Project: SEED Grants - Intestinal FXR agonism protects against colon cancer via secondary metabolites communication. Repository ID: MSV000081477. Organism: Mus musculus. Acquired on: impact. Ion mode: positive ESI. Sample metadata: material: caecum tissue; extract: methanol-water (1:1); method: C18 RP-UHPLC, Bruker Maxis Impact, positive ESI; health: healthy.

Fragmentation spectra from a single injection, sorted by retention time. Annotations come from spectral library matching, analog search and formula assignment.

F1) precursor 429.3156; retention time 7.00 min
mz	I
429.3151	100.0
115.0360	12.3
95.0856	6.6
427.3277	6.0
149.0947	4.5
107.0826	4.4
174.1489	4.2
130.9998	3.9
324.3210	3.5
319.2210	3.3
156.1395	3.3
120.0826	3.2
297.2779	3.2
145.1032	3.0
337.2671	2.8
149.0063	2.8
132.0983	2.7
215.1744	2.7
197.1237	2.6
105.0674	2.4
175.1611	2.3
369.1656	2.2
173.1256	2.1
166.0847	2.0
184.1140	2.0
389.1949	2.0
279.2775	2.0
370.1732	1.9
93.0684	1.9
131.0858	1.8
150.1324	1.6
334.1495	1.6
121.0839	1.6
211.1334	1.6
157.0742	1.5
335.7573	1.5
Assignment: No confident match or formula.

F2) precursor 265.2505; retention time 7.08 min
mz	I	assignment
95.0855	100.0	C7H11+
121.0994	91.7	C9H13+
93.0705	69.4	C7H9+
135.1157	64.3	C10H15+
107.0844	62.6	C8H11+
109.1004	60.5	C8H13+
149.1321	58.4	C11H17+
247.2373	42.4
81.0684	30.6	C6H9+
163.1475	25.0	C12H19+
123.1145	23.4	C9H15+
97.0641	22.0	C6H9O+
265.2498	19.9	C18H33O+ precursor
79.0538	17.9	C6H7+
125.0959	17.1	C8H13O+
91.0514	13.6
177.1592	13.3
122.1021	9.9
150.1336	9.5
83.0863	8.9	C6H11+
108.0877	8.5
111.0801	8.5	C7H11O+
107.1140	8.0
109.0609	7.9
97.0990	7.8	C7H13+
111.1200	7.2
124.1234	6.9
96.0891	6.8
96.0721	6.7
245.1198	6.6
248.2420	6.6
112.1175	6.5
104.0479	6.4
191.1815	6.4
83.0480	6.2	C5H7O+
94.0707	6.2
Assignment: Ion formula C18H33O+; adduct and structure open. (p = 1.00)

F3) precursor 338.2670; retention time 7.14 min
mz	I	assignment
95.0854	100.0	C7H11+
109.0984	48.6
119.0851	44.1	C9H11+
105.0687	27.9	C8H9+
133.1026	26.7
107.0838	26.6	C8H11+
93.0704	21.9	C7H9+
135.1152	16.8	C10H15+
193.1210	16.6	C12H17O2+
121.1002	16.4	C9H13+
245.2257	14.3	C18H29+ (C2H7NO3 lost)
263.2323	13.3
137.1303	12.7	C10H17+
163.1476	12.2	C12H19+
147.1191	10.3
91.0544	10.0	C7H7+
239.0812	9.6
134.1033	8.9
145.0620	8.7
145.0998	8.6	C11H13+
257.1976	8.3
296.3257	8.1
265.0495	7.8
84.9601	7.7
183.1054	7.6
269.2320	7.5
83.0839	7.3	C6H11+
133.1252	7.2
113.0948	7.1	C7H13O+
81.0694	7.0	C6H9+
286.1362	6.9
268.3062	6.9
142.1301	6.8
201.0184	6.7
164.1559	6.5
258.0761	6.4
Assignment: Ion formula C20H36NO3+; adduct and structure open. (p = 0.99)

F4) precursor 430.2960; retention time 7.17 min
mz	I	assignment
366.2970	100.0	C22H40NO3+ (CH4OS lost)
166.0536	31.0	C5H12NO3S+
367.3003	27.5
320.2907	21.1	C21H38NO+
149.0251	16.6	C5H9O3S+
120.0807	14.9	C8H10N+
311.2966	10.2	C20H39O2+
321.2992	6.9
102.0541	6.4	C4H8NO2+
324.3219	5.3	C21H42NO+
166.0825	5.0
290.2849	3.9
197.1161	3.8
148.0212	3.1
Assignment: Likely formula C23H43NO4S ([M+H]+, ion C23H44NO4S+). (p = 0.95)

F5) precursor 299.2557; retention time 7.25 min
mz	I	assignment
95.0854	100.0	C7H11+
141.1264	63.1	C9H17O+
109.1003	62.4	C8H13+
107.0857	60.6	C8H11+
123.1155	58.9	C9H15+
147.1148	36.2	C11H15+
81.0688	31.7	C6H9+
105.0693	31.3	C8H9+
119.0830	31.2
133.1003	29.3	C10H13+
91.0550	27.3	C7H7+
79.0540	19.4	C6H7+
97.1011	17.1	C7H13+
175.1461	15.2
245.2237	15.0	C18H29+ (3 H2O lost)
93.0680	14.4	C7H9+
161.1321	13.4	C12H17+
183.1721	12.3	C12H23O+
149.1293	12.0
137.1297	11.8
169.1581	11.6	C11H21O+
253.2493	9.4	C17H33O+ (CH2O2 lost)
108.0872	9.0
135.1168	8.4	C10H15+
121.1006	8.1	C9H13+
124.1181	8.1
137.0958	7.6	C9H13O+
96.0891	7.0
97.0669	6.9
83.0849	6.5	C6H11+
111.0760	5.8
235.2399	5.7	C17H31+ (CH2O2 + H2O lost)
189.1620	5.6
246.2238	5.5
179.1365	5.5
165.1236	5.5
Assignment: Ion formula C18H35O3+; adduct and structure open. Likely class: Fatty Acyls. (p = 1.00)

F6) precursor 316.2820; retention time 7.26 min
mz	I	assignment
141.1254	100.0	C9H17O+
123.1158	84.2	C9H15+
109.1001	70.5	C8H13+
107.0849	56.0	C8H11+
95.0852	53.0	C7H11+
253.2509	51.5	C17H33O+ (CH5NO2 lost)
245.2235	48.5	C18H29+ (H9NO3 lost)
119.0852	39.5	C9H11+
235.2382	33.7	C17H31+ (CH7NO3 lost)
147.1151	32.3	C11H15+
263.2336	26.4	C18H31O+ (2 H2O + NH3 lost)
299.2572	24.2	C18H35O3+ (NH3 lost)
161.1301	23.6	C12H17+
91.0558	20.2
175.1442	18.7
137.1311	18.5	C10H17+
97.0997	17.4	C7H13+
110.1027	17.4
81.0698	17.1	C6H9+
169.1583	16.6	C11H21O+
246.2269	15.6
142.1334	15.4
189.1615	15.3
135.1155	14.2	C10H15+
105.0688	13.7	C8H9+
264.2382	12.9
133.0992	12.7	C10H13+
137.0940	12.2	C9H13O+
151.1109	11.6	C10H15O+
281.2437	10.5	C18H33O2+ (H2O + NH3 lost)
149.0605	10.3
254.2534	10.2
181.1550	9.0
79.0557	8.8	C6H7+
183.1738	8.7	C12H23O+
179.1436	8.6
Assignment: Likely formula C18H34O3 ([M+NH4]+, ion C18H38NO3+). Likely class: Fatty Acyls. (p = 0.97).
Possible structures for C18H34O3 [M+NH4]+ (probability): 0.48 10-Oxooctadecanoic acid, CCCCCCCCC(=O)CCCCCCCCC(=O)O; 0.03 9-Oxooctadecanoic acid, CCCCCCCCCC(=O)CCCCCCCC(=O)O; 0.49 not listed

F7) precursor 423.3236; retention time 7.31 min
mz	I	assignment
147.1154	100.0	C11H15+
175.1456	96.4	C13H19+
203.1771	95.8	C15H23+
159.1152	94.9	C12H15+
109.1000	84.0	C8H13+
173.1314	72.2	C13H17+
187.1458	69.0	C14H19+
177.1609	64.1	C13H21+
161.1317	62.5	C12H17+
149.1301	59.0	C11H17+
95.0845	57.2	C7H11+
133.1009	56.8	C10H13+
201.1619	55.5	C15H21+
119.0834	55.2	C9H11+
189.1619	53.1	C14H21+
217.1955	50.4	C16H25+
199.1470	41.6	C15H19+
227.1765	40.0	C17H23+
255.2098	39.7	C19H27+
135.1148	38.1	C10H15+
123.1159	36.8	C9H15+
145.0995	36.7	C11H13+
107.0847	31.9	C8H11+
121.0998	31.7	C9H13+
253.1948	31.6	C19H25+
405.3510	31.2
285.2180	30.5	C20H29O+
267.2084	30.1	C20H27+
131.0840	30.0	C10H11+
269.2263	29.8	C20H29+
271.2027	29.4	C19H27O+
229.1931	28.8	C17H25+
205.1913	28.4
213.1612	27.8	C16H21+
191.1779	27.7	C14H23+
185.1289	27.1
Assignment: Ion formula probably C29H43O2+. (p = 0.80)

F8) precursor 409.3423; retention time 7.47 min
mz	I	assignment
409.3425	100.0	C29H45O+ precursor
201.1610	97.7	C15H21+
147.1170	62.3	C11H15+
215.1785	57.8	C16H23+
203.1795	51.5	C15H23+
175.1478	49.1	C13H19+
135.1151	44.0	C10H15+
187.1467	36.3	C14H19+
121.0994	34.6	C9H13+
107.0848	34.2	C8H11+
391.3322	33.2	C29H43+ (H2O lost)
149.1325	30.5	C11H17+
161.1314	29.3	C12H17+
159.1139	26.3
93.0719	23.9
133.0992	22.8	C10H13+
173.1329	22.4	C13H17+
189.1618	22.2	C14H21+
241.1891	21.1
109.0964	19.4
176.1543	19.4
171.1122	19.2
177.1673	19.1
243.2065	18.6
120.0652	18.3
191.1749	18.1
133.9738	17.8
213.1616	17.5	C16H21+
95.0860	16.6	C7H11+
204.1809	15.8
119.0863	15.6	C9H11+
216.1786	15.5
193.1568	15.3	C13H21O+
229.1938	15.3	C17H25+
199.1466	15.2	C15H19+
183.1150	15.1	C14H15+
Assignment: Ion formula C29H45O+; adduct and structure open. (p = 0.99)

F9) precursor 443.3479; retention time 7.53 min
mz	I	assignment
189.1613	100.0	C14H21+
161.1304	91.5	C12H17+
147.1163	90.5	C11H15+
121.1014	84.5	C9H13+
133.0992	76.6	C10H13+
187.1479	71.7	C14H19+
201.1625	67.4	C15H21+
425.3381	64.9	C29H45O2+ (H2O lost)
159.1157	64.6	C12H15+
163.1449	64.6
149.1324	61.1	C11H17+
135.1169	58.9	C10H15+
203.1781	54.4	C15H23+
407.3280	52.6
199.1458	50.6	C15H19+
107.0849	50.3	C8H11+
145.0986	49.3	C11H13+
175.1454	48.9	C13H19+
227.1754	48.3
213.1610	48.2	C16H21+
109.1002	44.6	C8H13+
215.1774	42.6	C16H23+
123.1149	41.5	C9H15+
173.1322	39.2	C13H17+
241.1956	32.2	C18H25+
245.1873	32.1
119.0853	32.0	C9H11+
95.0840	30.2	C7H11+
233.1871	30.1	C16H25O+
185.1345	29.6
202.1659	28.9
263.2008	28.6
246.1920	27.8
191.1406	27.6	C13H19O+
219.1762	27.5
131.0821	27.1
Assignment: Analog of Soyaspongenol C (CC1(C)C=CC2(C)CCC3(C)C(=CCC4C5(C)CCC(O)C(C)(CO)C5CCC43C)C2C1); mass difference +1.9793, +O -CH2. 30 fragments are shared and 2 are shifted. Ion C29H47O3+, neutral C29H46O3. The link is tentative.

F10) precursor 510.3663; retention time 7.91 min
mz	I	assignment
369.3484	100.0	C27H45+
142.0254	62.5	C2H9NO4P+
161.1311	47.5	C12H17+
147.1162	44.2	C11H15+
135.1151	27.3	C10H15+
149.1320	26.1	C11H17+
370.3508	25.2
175.1463	22.1	C13H19+
121.0998	15.3	C9H13+
109.1004	15.1	C8H13+
189.1620	15.0	C14H21+
243.2077	14.8	C18H27+
215.1764	14.6	C16H23+
217.1932	14.4	C16H25+
201.1608	12.8	C15H21+
259.2397	11.9	C19H31+
273.2548	11.8	C20H33+
133.0989	10.9	C10H13+
95.0854	10.7	C7H11+
219.2090	9.6	C16H27+
247.2369	9.6
287.2713	9.6	C21H35+
229.1924	9.2	C17H25+
148.1184	8.7
107.0829	8.4
177.1617	8.2
203.1779	7.6	C15H23+
111.1155	7.0	C8H15+
119.0840	6.6	C9H11+
257.2263	6.5	C19H29+
105.0680	6.3	C8H9+
187.1462	6.1	C14H19+
233.2242	6.0	C17H29+
245.2250	5.8
173.1311	5.6	C13H17+
205.1925	5.4
Assignment: C29H52NO4P, [M+H]+: CC(C)CCCC(C)C1CCC2C3CC=C4CC(OP(=O)(O)OCCN)CCC4(C)C3CCC12C or an isomer (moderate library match).

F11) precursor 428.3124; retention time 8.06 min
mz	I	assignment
120.0799	100.0	C8H10N+
166.0845	50.3	C9H12NO2+
428.3106	12.7	C27H42NO3+ precursor
133.0988	8.7	C10H13+
149.0577	8.7	C9H9O2+
159.1147	8.3
171.1169	8.0
169.1020	7.0
121.0829	6.8
103.0512	6.1
187.1460	5.4
271.2404	5.4
149.1324	5.4	C11H17+
119.0859	5.2	C9H11+
183.0984	5.0
191.1781	4.8
229.1979	4.1
175.1489	4.0	C13H19+
135.1178	3.7	C10H15+
131.0826	3.6
201.1570	3.5
217.1581	3.4
120.1186	3.4
190.1302	3.3
384.3240	3.3
137.0975	3.3
215.1824	3.2
109.1007	3.2	C8H13+
129.0675	3.2
215.1454	3.1
219.0380	3.1
Assignment: [M+H]+ of C27H41NO3. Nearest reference: FA 18:2 amide of phenylalanine; the fit is partial. Double-bond position and branching are not determined.

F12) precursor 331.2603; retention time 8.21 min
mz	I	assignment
147.1159	100.0	C11H15+
133.0989	74.1	C10H13+
121.0994	68.6	C9H13+
161.1307	56.2	C12H17+
107.0841	46.4	C8H11+
175.1475	42.4	C13H19+
135.1160	41.3	C10H15+
145.1002	39.4	C11H13+
131.0837	37.9	C10H11+
93.0705	37.5	C7H9+
119.0841	34.6	C9H11+
159.1159	34.4	C12H15+
189.1263	34.3	C13H17O+
207.1352	33.9	C13H19O2+
149.1301	30.0	C11H17+
91.0536	29.5	C7H7+
189.1606	29.5	C14H21+
331.2597	27.6	C22H35O2+ precursor
203.1434	26.6	C14H19O+
235.1682	26.0	C15H23O2+ (C7H12 lost)
135.0799	25.4	C9H11O+
129.0691	25.3	C10H9+
173.1308	23.9	C13H17+
185.1293	23.9
175.1082	22.6
163.1471	19.5	C12H19+
121.0639	19.1	C8H9O+
95.0825	17.8
109.0984	17.4
217.1957	17.3	C16H25+
249.1837	17.3	C16H25O2+ (C6H10 lost)
295.2406	17.1	C22H31+ (2 H2O lost)
187.1466	16.6	C14H19+
105.0664	16.2
122.1024	15.9
179.1068	15.6	C11H15O2+
Assignment: Ion formula C22H35O2+; adduct and structure open. (p = 1.00)

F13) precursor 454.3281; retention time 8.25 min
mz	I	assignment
120.0800	100.0	C8H10N+
166.0844	26.1	C9H12NO2+
121.0831	11.2
183.1012	10.7	C10H15O3+
103.0542	7.1	C8H7+
131.0493	6.9	C9H7O+
135.1163	5.9	C10H15+
105.0686	4.1	C8H9+
159.1174	3.5
147.1155	3.5
117.0690	3.3
289.2477	3.2
Assignment: Likely formula C29H43NO3 ([M+H]+, ion C29H44NO3+). Likely class: Carboxylic acids and derivatives. (p = 0.94)

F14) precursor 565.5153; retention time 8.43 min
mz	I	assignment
265.2509	100.0	C18H33O+
247.2392	64.5	C18H31+
135.1159	33.7	C10H15+
149.1311	25.2	C11H17+
177.1619	21.2	C13H21+
266.2537	17.1
121.0997	16.7	C9H13+
191.1784	14.8	C14H23+
163.1458	14.5	C12H19+
529.5004	13.5	C36H65O2+ (2 H2O lost)
109.1011	12.3	C8H13+
181.1576	12.3	C12H21O+
195.1732	12.3	C13H23O+
248.2428	10.8
283.2610	10.1	C18H35O2+
530.4964	9.5
139.1119	9.2	C9H15O+
111.0785	9.0	C7H11O+
97.1005	8.2	C7H13+
167.1448	8.0
123.1150	7.8	C9H15+
97.0640	7.8	C6H9O+
153.1263	7.1	C10H17O+
95.0845	6.9	C7H11+
125.0931	6.8
137.1314	6.2	C10H17+
209.1867	5.6	C14H25O+
111.1164	5.4	C8H15+
151.1456	4.9	C11H19+
165.1604	4.8
205.1916	4.7
122.1058	4.5
199.1656	4.2
184.0719	4.2
81.0704	4.1	C6H9+
136.1204	4.1
Assignment: Ion formula C36H69O4+; adduct and structure open. Likely class: Fatty Acyls. (p = 1.00)

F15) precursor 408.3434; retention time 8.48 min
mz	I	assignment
118.0854	100.0	C5H12NO2+
273.2571	29.9	C20H33+
119.0847	29.8	C9H11+
161.1311	28.2	C12H17+
95.0842	20.0	C7H11+
362.3351	16.1
93.0686	15.5	C7H9+
133.1014	14.4	C10H13+
147.1157	13.8	C11H15+
175.1467	12.3	C13H19+
189.0052	11.5
97.0624	10.9
97.0998	10.8	C7H13+
109.1015	10.7	C8H13+
149.1316	9.8	C11H17+
121.1004	9.1	C9H13+
291.2704	8.8
91.0547	7.2	C7H7+
247.2327	6.8
105.0678	6.6	C8H9+
180.1386	6.4	C11H18NO+
170.9973	6.2
123.1171	6.0	C9H15+
137.0952	6.0	C9H13O+
137.1310	5.9	C10H17+
153.0207	5.6
135.1168	5.1	C10H15+
248.2375	5.1	C17H30N+
81.0687	5.0	C6H9+
117.0680	5.0	C9H9+
145.0160	4.7
360.3275	4.5	C24H42NO+ (CH4O2 lost)
159.1153	4.4	C12H15+
365.2410	4.4
274.2579	4.3
112.0793	4.2
Assignment: Likely formula C25H45NO3 ([M+H]+, ion C25H46NO3+). (p = 0.77)

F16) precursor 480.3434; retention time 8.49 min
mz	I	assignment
120.0795	100.0	C8H10N+
166.0838	34.8	C9H12NO2+
190.0829	9.1
145.1001	8.6	C11H13+
119.0843	5.5	C9H11+
167.0853	5.3
133.1009	5.3	C10H13+
91.0546	5.3	C7H7+
121.0837	4.9
131.0481	4.5	C9H7O+
171.1167	4.1	C13H15+
451.3512	3.9
131.0831	3.9
137.0957	3.7
147.1176	3.7
103.0542	3.6
478.3332	3.6
95.0863	3.4
109.0989	3.4
Assignment: Likely formula C31H45NO3 ([M+H]+, ion C31H46NO3+). Likely class: Carboxylic acids and derivatives. (p = 0.96)

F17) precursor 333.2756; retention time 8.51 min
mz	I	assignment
135.1150	100.0	C10H15+
121.0995	73.9	C9H13+
95.0863	70.1	C7H11+
107.0842	65.3	C8H11+
93.0703	62.8	C7H9+
109.1002	59.4	C8H13+
131.0824	58.8
147.1159	49.8	C11H15+
133.1000	45.4	C10H13+
171.1158	43.6	C13H15+
145.0987	37.7	C11H13+
173.1295	35.5
105.0690	31.3	C8H9+
163.1093	31.2	C11H15O+
273.2555	30.5	C20H33+ (C2H4O2 lost)
119.0850	29.9	C9H11+
185.1280	27.8
149.0929	26.1
187.1448	24.1
297.2541	22.8	C22H33+ (2 H2O lost)
123.1152	20.7	C9H15+
81.0716	19.5
189.1290	19.4
333.2792	18.3	C22H37O2+ precursor
207.1379	16.7	C13H19O2+
143.0819	16.6
315.2653	15.9	C22H35O+ (H2O lost)
271.2439	15.7	C20H31+ (C2H6O2 lost)
159.1147	15.4	C12H15+
117.0664	15.0
129.0682	14.6	C10H9+
193.1195	14.0	C12H17O2+
121.0650	13.2	C8H9O+
213.1601	13.0
174.1362	12.9
161.1295	12.2
Assignment: Ion formula C22H37O2+; adduct and structure open. (p = 0.99)

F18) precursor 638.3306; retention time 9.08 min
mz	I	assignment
509.1800	100.0	C25H35O7P2+
453.1209	51.0	C21H27O7P2+
621.3002	45.2	C33H51O7P2+ (NH3 lost)
223.0511	42.0
510.1821	41.7
279.1128	40.6
335.1794	32.1
565.2389	31.7	C29H43O7P2+ (C4H11N lost)
215.1406	28.5	C15H19O+
271.2013	27.9	C19H27O+
622.3085	14.9	C32H50NO7P2+ (CH4 lost)
566.2391	10.8	C28H42NO7P2+ (C5H12 lost)
454.1125	10.4	C20H26NO7P2+
397.0521	10.0
433.1574	9.5
241.0568	9.0
336.1716	7.9
297.1227	7.6
243.1768	7.0
241.1885	6.4
199.1479	6.2	C15H19+
193.0401	5.6
147.1175	5.5	C11H15+
221.1591	5.5
205.0351	5.2
242.2068	5.0
377.0694	4.8
231.0720	4.8
280.1266	4.7
511.1950	4.6	C25H37O7P2+
358.2438	4.5
119.0855	4.4	C9H11+
272.2039	4.3
567.2404	4.3
623.3254	4.3
238.9857	4.3
Assignment: Ion formula C33H54NO7P2+; adduct and structure open. (p = 0.90)
